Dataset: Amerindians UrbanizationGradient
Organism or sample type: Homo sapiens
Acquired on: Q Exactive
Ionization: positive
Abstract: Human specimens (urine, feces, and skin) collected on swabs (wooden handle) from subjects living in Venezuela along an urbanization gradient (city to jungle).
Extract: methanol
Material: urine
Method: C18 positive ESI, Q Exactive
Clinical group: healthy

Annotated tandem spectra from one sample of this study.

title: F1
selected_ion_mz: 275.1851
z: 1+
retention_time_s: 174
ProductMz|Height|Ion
67.0546|202|C5H7+
69.0702|92|C5H9+
71.0495|125|C4H7O+
79.0545|201|C6H7+
81.0701|444|C6H9+
83.0858|62|C6H11+
85.0286|87|C4H5O2+
85.0649|102|C5H9O+
91.0543|105|C7H7+
93.0700|203|C7H9+
95.0856|577|C7H11+
97.0649|219|C6H9O+
99.0441|446|C5H7O2+
105.0700|115|C8H9+
107.0856|105|C8H11+
109.1013|68|C8H13+
111.0442|64|C6H7O2+
119.0856|247|C9H11+
121.1013|178|C9H13+
123.0805|69|C8H11O+
125.0599|67|C7H9O2+
129.0546|90|C6H9O3+
130.0501|60|
133.1012|264|C10H13+
135.1169|131|C10H15+
161.1327|999|C12H17+
175.1483|145|C13H19+
179.1432|284|C12H19O+ (loss of C2H8O4)
185.1326|133|C14H17+ (loss of H10O5)
197.1537|667|C12H21O2+ (loss of C2H6O3)
203.1432|139|C14H19O+ (loss of H8O4)
215.1071|919|
216.1114|74|
217.0862|389|
221.1539|327|C14H21O2+ (loss of 3 H2O)
239.1643|390|C14H23O3+ (loss of 2 H2O)
Assignment: Likely formula C14H26O5 ([M+H]+, ion C14H27O5+). Confidence 0.96.

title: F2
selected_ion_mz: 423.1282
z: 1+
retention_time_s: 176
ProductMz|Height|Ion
73.0288|21|
85.0286|54|C4H5O2+
95.0129|29|C5H3O2+
113.0234|30|
141.0183|160|C6H5O4+
151.0755|30|
190.0626|125|C11H10O3+•
201.0909|51|C13H13O2+
204.0784|34|
205.0862|466|C12H13O3+
214.0626|33|
227.0705|22|
228.0750|27|
229.0862|462|C14H13O3+
230.0576|30|
230.0906|26|
245.0810|142|
246.0851|26|
247.0966|999|C14H15O4+
248.1000|49|
Assignment: Level 3: related to the [M+H]+ ion of Torachrysone 8-O-Glucoside, COc1cc(OC2OC(CO)C(O)C(O)C2O)c2c(O)c(C(C)=O)c(C)cc2c1, with +O -H2 (+13.9793 Da). Ion C20H23O10+, neutral C20H22O10. The scaffold is a hypothesis.

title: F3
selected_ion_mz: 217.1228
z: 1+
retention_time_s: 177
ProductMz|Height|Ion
67.0547|64|C5H7+
79.0545|81|C6H7+
81.0701|85|C6H9+
85.0287|65|C4H5O2+
91.0543|212|C7H7+
93.0700|72|C7H9+
95.0493|60|C6H7O+
95.0857|58|C7H11+
97.0649|69|C6H9O+
105.0700|228|C8H9+
107.0492|106|C7H7O+
107.0856|58|C8H11+
117.0700|97|C9H9+
119.0493|107|C8H7O+ (loss of C6H10O)
119.0858|62|C9H11+ (loss of C5H6O2)
121.0649|235|C8H9O+ (loss of C6H8O)
121.1014|76|C9H13+ (loss of C5H4O2)
123.0805|68|C8H11O+ (loss of C6H6O)
129.0700|243|C10H9+ (loss of C4H8O2)
131.0495|53|C9H7O+ (loss of C5H10O)
131.0856|142|C10H11+ (loss of C4H6O2)
133.0649|482|C9H9O+ (loss of C5H8O)
135.0806|119|C9H11O+ (loss of C5H6O)
143.0857|127|C11H11+ (loss of C3H6O2)
145.1012|60|C11H13+ (loss of C3H4O2)
155.0856|73|C12H11+ (loss of C2H6O2)
157.0654|53|C11H9O+ (loss of C3H8O)
157.1014|440|C12H13+ (loss of C2H4O2)
161.0963|50|C11H13O+ (loss of C3H4O)
171.1170|761|C13H15+ (loss of CH2O2)
173.1327|59|C13H17+ (loss of CO2)
175.1119|127|C12H15O+ (loss of C2H2O)
181.1012|89|C14H13+ (loss of 2 H2O)
189.1276|197|C13H17O+ (loss of CO)
199.1119|420|C14H15O+ (loss of H2O)
217.1226|999|C14H17O2+ (precursor)
Assignment: The ion is C14H17O2+. Confidence 1.00.
